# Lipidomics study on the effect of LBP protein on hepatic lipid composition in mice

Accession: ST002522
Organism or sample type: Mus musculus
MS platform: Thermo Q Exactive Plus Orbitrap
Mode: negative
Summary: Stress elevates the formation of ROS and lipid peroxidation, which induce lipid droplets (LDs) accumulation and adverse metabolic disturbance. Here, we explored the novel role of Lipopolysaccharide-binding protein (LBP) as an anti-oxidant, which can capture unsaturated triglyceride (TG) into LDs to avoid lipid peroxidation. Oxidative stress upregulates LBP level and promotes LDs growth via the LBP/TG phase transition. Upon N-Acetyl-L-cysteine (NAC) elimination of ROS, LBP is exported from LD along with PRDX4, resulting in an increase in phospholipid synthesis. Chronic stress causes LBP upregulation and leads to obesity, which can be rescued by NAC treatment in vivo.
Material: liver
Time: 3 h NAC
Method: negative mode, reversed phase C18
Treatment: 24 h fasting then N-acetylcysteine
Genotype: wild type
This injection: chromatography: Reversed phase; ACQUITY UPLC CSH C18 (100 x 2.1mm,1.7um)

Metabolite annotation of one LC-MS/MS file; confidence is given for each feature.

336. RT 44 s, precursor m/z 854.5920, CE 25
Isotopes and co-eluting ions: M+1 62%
275.195; 31,
283.265; 29 (C18H35O2-),
303.233; 100 (C20H31O2-),
385.921; 22,
401.246; 26 (C21H38O5P-),
694.198; 26,
794.573; 53,
824.470; 25
-> Lipid: PC 18:0_20:4 (C46H84NO8P, [M+HCOO]-).

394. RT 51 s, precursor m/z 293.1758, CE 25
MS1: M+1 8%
144.907; 10,
193.158; 11,
220.147; 23 (C14H20O2-•),
221.155; 83 (C14H21O2- (C3H4O2 lost)),
236.105; 100 (C13H16O4-•),
293.177; 55 (precursor)
-> C17H25O4-; most likely C17H26O4 as [M-H]-. No structure assigned.
Candidates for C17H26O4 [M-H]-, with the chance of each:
- CC(C)(C)C1=CC(O)(CCC(=O)O)C=C(C(C)(C)C)C1=O (0.05)
- CCOC(=O)C1=CC(O)(C(C)(C)C)C(=O)C(C(C)(C)C)=C1 (0.04)
- CCOC(=O)c1cc(O)c(C(C)(C)C)c(C(C)(C)C)c1O (in silico) (0.04)
- none of these (0.87)

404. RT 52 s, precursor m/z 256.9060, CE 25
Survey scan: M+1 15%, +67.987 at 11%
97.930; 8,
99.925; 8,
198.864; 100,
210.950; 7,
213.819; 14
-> No confident match or formula.

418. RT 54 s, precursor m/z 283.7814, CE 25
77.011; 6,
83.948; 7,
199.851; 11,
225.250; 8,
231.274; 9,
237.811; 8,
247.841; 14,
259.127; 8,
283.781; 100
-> No confident match or formula.

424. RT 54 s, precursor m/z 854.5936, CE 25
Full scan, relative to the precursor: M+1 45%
229.029; 27,
283.263; 30 (C18H35O2-),
303.233; 100 (C20H31O2-),
399.078; 22,
788.947; 26,
794.567; 72
-> [M+HCOO]- of PC 18:0_20:4, C46H84NO8P (rule-based lipid annotation).

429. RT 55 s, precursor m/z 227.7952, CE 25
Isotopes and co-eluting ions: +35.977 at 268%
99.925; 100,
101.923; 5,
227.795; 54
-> No confident match or formula.

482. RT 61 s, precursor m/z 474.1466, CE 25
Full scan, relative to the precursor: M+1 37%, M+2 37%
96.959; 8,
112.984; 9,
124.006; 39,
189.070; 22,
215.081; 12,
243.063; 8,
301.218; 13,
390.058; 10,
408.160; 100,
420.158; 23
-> Not annotated.

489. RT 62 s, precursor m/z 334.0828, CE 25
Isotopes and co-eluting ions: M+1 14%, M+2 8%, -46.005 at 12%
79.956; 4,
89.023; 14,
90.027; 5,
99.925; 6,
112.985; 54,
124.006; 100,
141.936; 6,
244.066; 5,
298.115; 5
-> Unassigned.
